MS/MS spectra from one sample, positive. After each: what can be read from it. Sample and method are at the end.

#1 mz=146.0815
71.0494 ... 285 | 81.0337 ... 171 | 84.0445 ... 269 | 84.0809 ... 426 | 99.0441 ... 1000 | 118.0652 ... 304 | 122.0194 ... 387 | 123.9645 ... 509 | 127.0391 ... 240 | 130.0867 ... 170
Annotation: The ion is C6H12NO3+. Estimated probability 0.98. RT = 1.2 min.
Fragment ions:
- 71.0494 = C4H7O+
- 81.0337 = C5H5O+
- 84.0445 = C4H6NO+
- 84.0809 = C5H10N+
- 99.0441 = C5H7O2+

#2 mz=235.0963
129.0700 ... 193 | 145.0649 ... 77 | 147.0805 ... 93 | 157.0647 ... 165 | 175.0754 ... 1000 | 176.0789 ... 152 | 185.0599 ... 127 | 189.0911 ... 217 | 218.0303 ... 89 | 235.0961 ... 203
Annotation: The ion is C13H15O4+. Estimated probability 1.00. RT = 2.0 min.
Fragment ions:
- 129.0700 = C10H9+
- 145.0649 = C10H9O+
- 147.0805 = C10H11O+
- 157.0647 = C11H9O+
- 175.0754 = C11H11O2+
- 185.0599 = C12H9O2+
- 189.0911 = C12H13O2+
- 235.0961 = C13H15O4+ (precursor)

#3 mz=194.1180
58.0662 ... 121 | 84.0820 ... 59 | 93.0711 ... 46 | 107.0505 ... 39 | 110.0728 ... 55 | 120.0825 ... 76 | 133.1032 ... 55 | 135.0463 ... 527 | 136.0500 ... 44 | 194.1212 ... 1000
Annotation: Unknown. RT = 2.2 min

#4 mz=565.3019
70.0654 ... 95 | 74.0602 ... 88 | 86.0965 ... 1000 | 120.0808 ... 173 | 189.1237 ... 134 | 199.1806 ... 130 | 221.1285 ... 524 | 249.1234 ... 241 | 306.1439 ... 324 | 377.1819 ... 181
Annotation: C26H41N6O8+; most likely C26H40N6O8 as [M+H]+. No structure assigned. Likely class: Polypeptides. Estimated probability 0.94. RT = 2.3 min.
Fragment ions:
- 70.0654 = C4H8N+
- 74.0602 = C3H8NO+
- 86.0965 = C5H12N+
- 120.0808 = C8H10N+
- 189.1237 = C8H17N2O3+
- 199.1806 = C11H23N2O+
- 221.1285 = C12H17N2O2+
- 249.1234 = C13H17N2O3+
- 306.1439 = C15H20N3O4+
- 377.1819 = C18H25N4O5+

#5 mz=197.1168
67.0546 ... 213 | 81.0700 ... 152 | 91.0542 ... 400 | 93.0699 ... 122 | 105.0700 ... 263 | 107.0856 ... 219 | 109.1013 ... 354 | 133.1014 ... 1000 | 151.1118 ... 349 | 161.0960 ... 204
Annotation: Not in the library, but it fragments like Lychnopholic acid (C=C1CCC=C(C(=O)O)CC(O)C2C1CC2(C)C) offset by -54.0470 = -C4H6. (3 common, 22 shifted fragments) That gives C11H16O3 ([M+H]+). Treat the relationship as a lead only. RT = 2.5 min.
Fragment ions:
- 67.0546 = C5H7+
- 91.0542 = C7H7+
- 93.0699 = C7H9+
- 105.0700 = C8H9+
- 107.0856 = C8H11+
- 109.1013 = C8H13+
- 133.1014 = C10H13+
- 151.1118 = C10H15O+
- 161.0960 = C11H13O+

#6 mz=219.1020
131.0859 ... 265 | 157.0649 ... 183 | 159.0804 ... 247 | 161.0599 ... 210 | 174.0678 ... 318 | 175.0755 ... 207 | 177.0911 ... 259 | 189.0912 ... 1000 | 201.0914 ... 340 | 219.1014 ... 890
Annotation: The ion is C13H15O3+. Estimated probability 1.00. RT = 2.6 min.
Fragment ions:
- 131.0859 = C10H11+
- 157.0649 = C11H9O+
- 159.0804 = C11H11O+
- 161.0599 = C10H9O2+
- 174.0678 = C11H10O2+•
- 175.0755 = C11H11O2+
- 177.0911 = C11H13O2+
- 189.0912 = C12H13O2+
- 201.0914 = C13H13O2+
- 219.1014 = C13H15O3+ (precursor)

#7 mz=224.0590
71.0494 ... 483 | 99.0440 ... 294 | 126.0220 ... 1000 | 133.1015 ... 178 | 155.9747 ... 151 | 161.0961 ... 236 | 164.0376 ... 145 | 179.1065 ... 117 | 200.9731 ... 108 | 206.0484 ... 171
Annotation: C7H14NO5S+; most likely C7H13NO5S as [M+H]+. No structure assigned. Estimated probability 0.98. RT = 2.7 min.
Candidates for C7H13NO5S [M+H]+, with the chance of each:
- 2-(4-oxopentanoylamino)ethanesulfonic acid, CC(=O)CCC(=O)NCCS(=O)(=O)O (in silico) 0.13
- other 0.87
Fragment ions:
- 71.0494 = C4H7O+
- 99.0440 = C5H7O2+
- 126.0220 = C2H8NO3S+
- 164.0376 = C5H10NO3S+
- 206.0484 = C7H12NO4S+

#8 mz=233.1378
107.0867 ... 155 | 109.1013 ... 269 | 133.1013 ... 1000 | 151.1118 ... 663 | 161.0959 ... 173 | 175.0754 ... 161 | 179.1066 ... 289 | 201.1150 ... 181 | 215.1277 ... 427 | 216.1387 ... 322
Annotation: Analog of Hydroxysebacic acid (O=C(O)CCCCCCC(O)CC(=O)O); mass difference +14.0157, +CH2. (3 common, 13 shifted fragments) Likely C11H20O5, observed as [M+H]+. Treat the relationship as a lead only. RT = 2.8 min.
Fragment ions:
- 109.1013 = C8H13+
- 133.1013 = C10H13+
- 151.1118 = C10H15O+
- 161.0959 = C11H13O+
- 179.1066 = C11H15O2+
- 215.1277 = C11H19O4+

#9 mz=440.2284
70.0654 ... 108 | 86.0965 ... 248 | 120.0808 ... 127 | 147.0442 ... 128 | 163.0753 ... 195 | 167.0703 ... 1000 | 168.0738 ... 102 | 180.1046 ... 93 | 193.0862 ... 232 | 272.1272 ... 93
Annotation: The ion is C22H34NO8+. Estimated probability 1.00. RT = 2.8 min.
Fragment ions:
- 147.0442 = C9H7O2+
- 163.0753 = C10H11O2+
- 167.0703 = C9H11O3+
- 193.0862 = C11H13O3+

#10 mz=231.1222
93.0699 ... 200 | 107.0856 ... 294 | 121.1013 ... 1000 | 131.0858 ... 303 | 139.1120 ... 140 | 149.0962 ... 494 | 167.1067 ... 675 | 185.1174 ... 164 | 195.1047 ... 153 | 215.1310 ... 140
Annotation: C11H19O5+; most likely C11H18O5 as [M+H]+. No structure assigned. Estimated probability 0.81. RT = 3.1 min.
Fragment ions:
- 93.0699 = C7H9+
- 107.0856 = C8H11+
- 121.1013 = C9H13+
- 131.0858 = C10H11+
- 139.1120 = C9H15O+
- 149.0962 = C10H13O+
- 167.1067 = C10H15O2+
- 185.1174 = C10H17O3+

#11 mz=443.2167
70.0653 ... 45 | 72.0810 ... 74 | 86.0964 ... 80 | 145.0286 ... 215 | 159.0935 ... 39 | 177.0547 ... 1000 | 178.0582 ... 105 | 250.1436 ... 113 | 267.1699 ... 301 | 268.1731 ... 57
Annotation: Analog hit: Diferuloyl putrescine | COc1cc(C=CC(=O)NCCCCNC(=O)C=Cc2ccc(O)c(OC)c2)ccc1O | [M+H]+ | delta +2.0157 | +H2. 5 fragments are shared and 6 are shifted. Ion C24H31N2O6+, neutral C24H30N2O6. The link is tentative. RT = 3.1 min.
Fragment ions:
- 145.0286 = C9H5O2+
- 177.0547 = C10H9O3+
- 250.1436 = C14H20NO3+
- 267.1699 = C14H23N2O3+

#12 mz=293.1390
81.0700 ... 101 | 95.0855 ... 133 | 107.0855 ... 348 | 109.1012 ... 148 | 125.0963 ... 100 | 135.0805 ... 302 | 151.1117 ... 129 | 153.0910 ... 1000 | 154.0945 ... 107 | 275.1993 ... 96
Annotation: C16H21O5+; most likely C16H20O5 as [M+H]+. No structure assigned. Estimated probability 0.72. RT = 3.2 min.
Fragment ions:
- 81.0700 = C6H9+
- 95.0855 = C7H11+
- 107.0855 = C8H11+
- 109.1012 = C8H13+
- 125.0963 = C8H13O+
- 135.0805 = C9H11O+
- 151.1117 = C10H15O+
- 153.0910 = C9H13O2+

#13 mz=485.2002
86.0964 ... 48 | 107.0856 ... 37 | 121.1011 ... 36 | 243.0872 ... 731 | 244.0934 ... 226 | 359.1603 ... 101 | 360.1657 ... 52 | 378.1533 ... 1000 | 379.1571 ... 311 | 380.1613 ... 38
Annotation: Unknown. RT = 3.2 min

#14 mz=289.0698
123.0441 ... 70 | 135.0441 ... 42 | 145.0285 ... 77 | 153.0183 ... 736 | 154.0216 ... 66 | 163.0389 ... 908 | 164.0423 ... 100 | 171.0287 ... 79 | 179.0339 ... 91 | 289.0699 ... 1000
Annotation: [M+H]+, C15H12O6, O=C1CC(c2ccc(O)c(O)c2)Oc2cc(O)cc(O)c21, Eriodictyol [level 2] Ambiguous: 3-(3,4-Dihydroxyphenyl)-1-(2,4,6-trihydroxyphenyl)prop-2-en-1-one (O=C(C=Cc1ccc(O)c(O)c1)c1c(O)cc(O)cc1O) fits too. RT = 3.3 min.
Fragment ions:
- 123.0441 = C7H7O2+
- 135.0441 = C8H7O2+
- 145.0285 = C9H5O2+
- 153.0183 = C7H5O4+
- 163.0389 = C9H7O3+
- 171.0287 = C7H7O5+
- 179.0339 = C9H7O4+
- 289.0699 = C15H13O6+ (precursor)

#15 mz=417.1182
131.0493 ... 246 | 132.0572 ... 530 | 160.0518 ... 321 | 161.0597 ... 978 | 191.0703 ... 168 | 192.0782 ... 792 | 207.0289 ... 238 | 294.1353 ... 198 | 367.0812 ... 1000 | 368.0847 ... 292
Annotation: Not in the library, but it fragments like Cleomiscosin A (COc1cc(C2Oc3c(OC)cc4ccc(=O)oc4c3OC2CO)ccc1O) offset by +30.0106 = +CH2O. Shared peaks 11, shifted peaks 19. That gives C21H20O9 ([M+H]+). The scaffold is a hypothesis. RT = 3.4 min.
Fragment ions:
- 131.0493 = C9H7O+
- 132.0572 = C9H8O+•
- 160.0518 = C10H8O2+•
- 161.0597 = C10H9O2+
- 191.0703 = C11H11O3+
- 192.0782 = C11H12O3+•
- 207.0289 = C10H7O5+
- 367.0812 = C20H15O7+

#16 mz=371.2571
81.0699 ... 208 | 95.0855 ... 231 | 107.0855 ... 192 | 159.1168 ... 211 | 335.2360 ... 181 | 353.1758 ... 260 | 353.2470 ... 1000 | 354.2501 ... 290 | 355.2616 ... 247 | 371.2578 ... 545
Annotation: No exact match. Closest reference: 6a,12a-Dihydroxylithocholic acid, CC(CCC(=O)O)C1CCC2C3CC(O)C4CC(O)CCC4(C)C3CC(O)C12C ([M+H-2H2O]+ 373.2737), shifted by -2.0157 (-H2). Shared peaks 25, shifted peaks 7. Ion formula C24H35O3+. The link is tentative. RT = 3.4 min.
Fragment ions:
- 95.0855 = C7H11+
- 107.0855 = C8H11+
- 159.1168 = C12H15+
- 335.2360 = C24H31O+
- 353.2470 = C24H33O2+
- 371.2578 = C24H35O3+ (precursor)

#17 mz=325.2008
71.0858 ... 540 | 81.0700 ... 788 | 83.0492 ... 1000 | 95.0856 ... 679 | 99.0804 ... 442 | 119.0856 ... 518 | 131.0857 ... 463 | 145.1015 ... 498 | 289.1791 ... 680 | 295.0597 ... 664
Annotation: The ion is C18H29O5+. Estimated probability 1.00. RT = 3.5 min.
Fragment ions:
- 71.0858 = C5H11+
- 81.0700 = C6H9+
- 83.0492 = C5H7O+
- 95.0856 = C7H11+
- 99.0804 = C6H11O+
- 119.0856 = C9H11+
- 131.0857 = C10H11+
- 145.1015 = C11H13+
- 289.1791 = C18H25O3+

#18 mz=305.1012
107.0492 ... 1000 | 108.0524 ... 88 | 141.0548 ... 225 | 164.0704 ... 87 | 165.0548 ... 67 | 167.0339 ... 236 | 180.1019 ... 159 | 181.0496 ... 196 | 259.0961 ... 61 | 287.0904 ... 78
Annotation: C16H17O6+; most likely C16H16O6 as [M+H]+. No structure assigned. Estimated probability 0.99. RT = 3.6 min.
Candidates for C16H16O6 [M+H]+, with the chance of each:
- COc1cc(O)c(C(=O)C(O)Cc2ccc(O)cc2)c(O)c1 0.23
- COc1cc(O)cc(O)c1C(=O)C(O)Cc1ccc(O)cc1 0.09
- other 0.68
Fragment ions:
- 107.0492 = C7H7O+
- 141.0548 = C7H9O3+
- 165.0548 = C9H9O3+
- 167.0339 = C8H7O4+
- 181.0496 = C9H9O4+
- 259.0961 = C15H15O4+
- 287.0904 = C16H15O5+

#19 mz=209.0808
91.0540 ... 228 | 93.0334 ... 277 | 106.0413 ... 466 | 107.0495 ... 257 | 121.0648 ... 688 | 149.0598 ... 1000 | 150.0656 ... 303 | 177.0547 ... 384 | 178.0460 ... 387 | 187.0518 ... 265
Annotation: The ion is C11H13O4+. Estimated probability 1.00. RT = 3.8 min.
Fragment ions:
- 91.0540 = C7H7+
- 93.0334 = C6H5O+
- 106.0413 = C7H6O+•
- 107.0495 = C7H7O+
- 121.0648 = C8H9O+
- 149.0598 = C9H9O2+
- 177.0547 = C10H9O3+

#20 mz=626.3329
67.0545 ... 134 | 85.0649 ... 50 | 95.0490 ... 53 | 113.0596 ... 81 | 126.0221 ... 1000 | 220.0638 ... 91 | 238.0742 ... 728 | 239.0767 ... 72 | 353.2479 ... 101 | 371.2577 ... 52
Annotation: No annotation. RT = 3.9 min

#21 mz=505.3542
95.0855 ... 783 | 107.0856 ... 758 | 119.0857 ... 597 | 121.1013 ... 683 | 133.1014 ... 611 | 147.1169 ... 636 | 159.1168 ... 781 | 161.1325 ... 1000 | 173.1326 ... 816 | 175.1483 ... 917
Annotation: C30H49O6+; most likely C30H48O6 as [M+H]+. No structure assigned. Estimated probability 0.97. RT = 4.3 min.
Candidates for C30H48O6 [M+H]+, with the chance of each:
- Myrianthic acid, CC1CCC2(C(=O)O)CCC3(C)C(=CCC4C5(C)CC(O)C(O)C(C)(CO)C5CCC43C)C2C1(C)O 0.11
- 1,2,3,19-Tetrahydroxyurs-12-en-28-oic acid, CC1CCC2(C(=O)O)CCC3(C)C(=CCC4C5(C)C(O)C(O)C(O)C(C)(C)C5CCC43C)C2C1(C)O 0.03
- other 0.86
Fragment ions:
- 95.0855 = C7H11+
- 107.0856 = C8H11+
- 119.0857 = C9H11+
- 121.1013 = C9H13+
- 133.1014 = C10H13+
- 147.1169 = C11H15+
- 159.1168 = C12H15+
- 161.1325 = C12H17+
- 173.1326 = C13H17+
- 175.1483 = C13H19+

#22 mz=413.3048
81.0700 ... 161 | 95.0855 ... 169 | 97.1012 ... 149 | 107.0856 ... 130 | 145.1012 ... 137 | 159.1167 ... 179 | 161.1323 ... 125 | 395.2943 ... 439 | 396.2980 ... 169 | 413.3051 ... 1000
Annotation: Level 3: related to the [M+H]+ ion of Dehydroeburicoic acid, C=C(CCC(C(=O)O)C1CCC2(C)C3=CCC4C(C)(CCC(O)C4(C)C)C3=CCC12C)C(C)C, with -C4H8 (-56.0626 Da). (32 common, 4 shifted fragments) That gives C27H40O3 ([M+H]+). The link is tentative. RT = 4.4 min.
Fragment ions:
- 81.0700 = C6H9+
- 95.0855 = C7H11+
- 97.1012 = C7H13+
- 107.0856 = C8H11+
- 145.1012 = C11H13+
- 159.1167 = C12H15+
- 161.1323 = C12H17+
- 395.2943 = C27H39O2+
- 413.3051 = C27H41O3+ (precursor)

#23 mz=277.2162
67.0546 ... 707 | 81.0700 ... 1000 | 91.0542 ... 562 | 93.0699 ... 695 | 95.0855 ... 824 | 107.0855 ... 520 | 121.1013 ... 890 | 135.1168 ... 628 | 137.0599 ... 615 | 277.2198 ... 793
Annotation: Not annotated. RT = 4.5 min

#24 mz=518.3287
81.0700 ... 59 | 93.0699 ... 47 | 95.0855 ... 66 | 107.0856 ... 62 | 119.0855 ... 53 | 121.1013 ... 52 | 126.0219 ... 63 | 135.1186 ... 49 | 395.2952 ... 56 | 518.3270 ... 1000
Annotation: Precursor ion composition C30H48NO4S+; no structure assigned. RT = 4.5 min.
Fragment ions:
- 81.0700 = C6H9+
- 93.0699 = C7H9+
- 95.0855 = C7H11+
- 107.0856 = C8H11+
- 119.0855 = C9H11+
- 121.1013 = C9H13+
- 126.0219 = C2H8NO3S+
- 395.2952 = C27H39O2+
- 518.3270 = C30H48NO4S+ (precursor)

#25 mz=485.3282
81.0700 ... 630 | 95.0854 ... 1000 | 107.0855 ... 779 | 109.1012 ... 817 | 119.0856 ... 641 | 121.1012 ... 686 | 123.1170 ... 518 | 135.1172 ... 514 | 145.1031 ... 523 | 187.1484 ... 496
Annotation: The ion is C30H45O5+. Likely class: Prenol lipids. Estimated probability 1.00. RT = 4.7 min.
Fragment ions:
- 81.0700 = C6H9+
- 95.0854 = C7H11+
- 107.0855 = C8H11+
- 109.1012 = C8H13+
- 119.0856 = C9H11+
- 121.1012 = C9H13+
- 123.1170 = C9H15+
- 135.1172 = C10H15+
- 187.1484 = C14H19+

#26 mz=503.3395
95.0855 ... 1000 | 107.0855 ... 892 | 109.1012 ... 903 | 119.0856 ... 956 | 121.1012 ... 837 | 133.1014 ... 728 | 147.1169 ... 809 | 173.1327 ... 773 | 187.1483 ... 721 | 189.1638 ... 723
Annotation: C30H47O6+; most likely C30H46O6 as [M+H]+. No structure assigned. Likely class: Prenol lipids. Estimated probability 0.92. RT = 4.7 min.
Fragment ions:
- 95.0855 = C7H11+
- 107.0855 = C8H11+
- 109.1012 = C8H13+
- 119.0856 = C9H11+
- 121.1012 = C9H13+
- 133.1014 = C10H13+
- 147.1169 = C11H15+
- 173.1327 = C13H17+
- 187.1483 = C14H19+
- 189.1638 = C14H21+

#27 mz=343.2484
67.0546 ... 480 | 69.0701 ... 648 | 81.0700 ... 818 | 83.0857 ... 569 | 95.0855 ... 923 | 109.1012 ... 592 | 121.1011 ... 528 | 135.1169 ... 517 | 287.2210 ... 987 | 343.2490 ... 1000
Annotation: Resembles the [M+H-H2O]+ spectrum of MG 16:1 (m/z 311.2581); the precursor differs by +O2. (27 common, 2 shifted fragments) Ion formula C19H35O5+. Probably two more oxygens; the site is not known. The link is tentative. RT = 4.8 min.
Fragment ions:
- 67.0546 = C5H7+
- 69.0701 = C5H9+
- 81.0700 = C6H9+
- 83.0857 = C6H11+
- 95.0855 = C7H11+
- 109.1012 = C8H13+
- 121.1011 = C9H13+
- 135.1169 = C10H15+
- 343.2490 = C19H35O5+ (precursor)

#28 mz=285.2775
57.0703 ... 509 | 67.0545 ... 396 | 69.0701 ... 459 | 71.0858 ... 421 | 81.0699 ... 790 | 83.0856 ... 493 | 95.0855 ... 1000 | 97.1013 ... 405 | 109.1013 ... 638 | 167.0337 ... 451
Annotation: The ion is C18H37O2+. Likely class: Fatty Acyls. Estimated probability 1.00. RT = 4.9 min.
Fragment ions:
- 57.0703 = C4H9+
- 67.0545 = C5H7+
- 69.0701 = C5H9+
- 71.0858 = C5H11+
- 81.0699 = C6H9+
- 83.0856 = C6H11+
- 95.0855 = C7H11+
- 97.1013 = C7H13+
- 109.1013 = C8H13+

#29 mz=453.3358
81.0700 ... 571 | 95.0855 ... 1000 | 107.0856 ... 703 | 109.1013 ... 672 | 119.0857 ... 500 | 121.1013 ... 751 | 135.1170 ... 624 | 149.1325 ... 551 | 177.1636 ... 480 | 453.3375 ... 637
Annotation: The ion is C30H45O3+. Likely class: Prenol lipids. Estimated probability 1.00. RT = 4.9 min.
Fragment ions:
- 81.0700 = C6H9+
- 95.0855 = C7H11+
- 107.0856 = C8H11+
- 109.1013 = C8H13+
- 119.0857 = C9H11+
- 121.1013 = C9H13+
- 135.1170 = C10H15+
- 149.1325 = C11H17+
- 177.1636 = C13H21+
- 453.3375 = C30H45O3+ (precursor)

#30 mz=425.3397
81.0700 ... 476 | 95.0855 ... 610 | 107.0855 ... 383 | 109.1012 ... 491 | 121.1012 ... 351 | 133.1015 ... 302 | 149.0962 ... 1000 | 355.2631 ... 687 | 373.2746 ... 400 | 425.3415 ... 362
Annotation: The ion is C29H45O2+. Estimated probability 1.00. RT = 5.1 min.
Fragment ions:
- 81.0700 = C6H9+
- 95.0855 = C7H11+
- 107.0855 = C8H11+
- 109.1012 = C8H13+
- 121.1012 = C9H13+
- 133.1015 = C10H13+
- 149.0962 = C10H13O+
- 355.2631 = C24H35O2+
- 425.3415 = C29H45O2+ (precursor)

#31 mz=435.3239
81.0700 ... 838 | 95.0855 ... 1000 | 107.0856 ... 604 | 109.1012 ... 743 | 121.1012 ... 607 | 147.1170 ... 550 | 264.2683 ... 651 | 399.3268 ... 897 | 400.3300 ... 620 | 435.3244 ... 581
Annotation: Level 4: C30H43O2+. RT = 5.1 min.
Fragment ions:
- 81.0700 = C6H9+
- 95.0855 = C7H11+
- 107.0856 = C8H11+
- 109.1012 = C8H13+
- 121.1012 = C9H13+
- 147.1170 = C11H15+
- 435.3244 = C30H43O2+ (precursor)

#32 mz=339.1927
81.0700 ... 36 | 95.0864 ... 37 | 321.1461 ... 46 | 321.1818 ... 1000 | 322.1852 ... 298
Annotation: The ion is C20H28NaO3+. This ion alone may not settle the call. Estimated probability 0.91. RT = 5.1 min.
Fragment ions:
- 321.1818 = C20H26NaO2+

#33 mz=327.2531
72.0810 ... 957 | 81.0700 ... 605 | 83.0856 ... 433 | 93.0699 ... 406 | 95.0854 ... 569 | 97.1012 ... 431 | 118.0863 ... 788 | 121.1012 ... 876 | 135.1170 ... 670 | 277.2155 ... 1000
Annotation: The ion is C19H35O4+. Estimated probability 1.00. RT = 5.5 min.
Fragment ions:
- 81.0700 = C6H9+
- 83.0856 = C6H11+
- 93.0699 = C7H9+
- 95.0854 = C7H11+
- 97.1012 = C7H13+
- 121.1012 = C9H13+
- 135.1170 = C10H15+
- 277.2155 = C18H29O2+

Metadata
Sample origin: Mus musculus
MS platform: Q-Exactive
Study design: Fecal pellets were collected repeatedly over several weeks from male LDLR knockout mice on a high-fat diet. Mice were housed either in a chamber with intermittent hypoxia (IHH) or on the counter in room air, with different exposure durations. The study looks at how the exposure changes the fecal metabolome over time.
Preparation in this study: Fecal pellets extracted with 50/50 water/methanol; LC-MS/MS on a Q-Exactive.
Medium: high-fat diet
Cage: 9
Extract: 50/50 water/methanol
Time: collection 9
Setting: In chamber
Dose: 4 weeks
Treatment: intermittent hypoxia (IHH)
Latitude and longitude as deposited: 32.84 N, 117.26 W
Genotype: LDLR knockout
Material: feces
Title: Mouse Fecal Metabolites
Accession: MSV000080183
